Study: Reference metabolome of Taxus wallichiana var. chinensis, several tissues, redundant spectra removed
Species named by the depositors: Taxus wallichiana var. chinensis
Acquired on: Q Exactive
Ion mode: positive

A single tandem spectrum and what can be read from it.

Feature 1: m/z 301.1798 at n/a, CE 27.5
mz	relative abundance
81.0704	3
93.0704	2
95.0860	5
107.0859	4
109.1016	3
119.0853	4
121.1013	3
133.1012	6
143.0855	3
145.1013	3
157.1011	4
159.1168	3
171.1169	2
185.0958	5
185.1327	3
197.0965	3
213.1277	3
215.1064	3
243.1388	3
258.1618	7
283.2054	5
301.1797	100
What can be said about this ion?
Composition C19H25O3+; not identified further. Confidence 0.99.
Peak assignments: 301.1797 = C19H25O3+ (precursor); 258.1618 = C17H22O2+•; 243.1388 = C16H19O2+ (loss of C3H6O); 215.1064 = C14H15O2+ (loss of C5H10O); 213.1277 = C15H17O+ (loss of C4H8O2); 197.0965 = C14H13O+; 185.1327 = C14H17+; 185.0958 = C13H13O+; 171.1169 = C13H15+; 159.1168 = C12H15+; 157.1011 = C12H13+; 145.1013 = C11H13+; 143.0855 = C11H11+; 133.1012 = C10H13+; 121.1013 = C9H13+; 119.0853 = C9H11+; 109.1016 = C8H13+; 107.0859 = C8H11+; 95.0860 = C7H11+; 93.0704 = C7H9+; 81.0704 = C6H9+
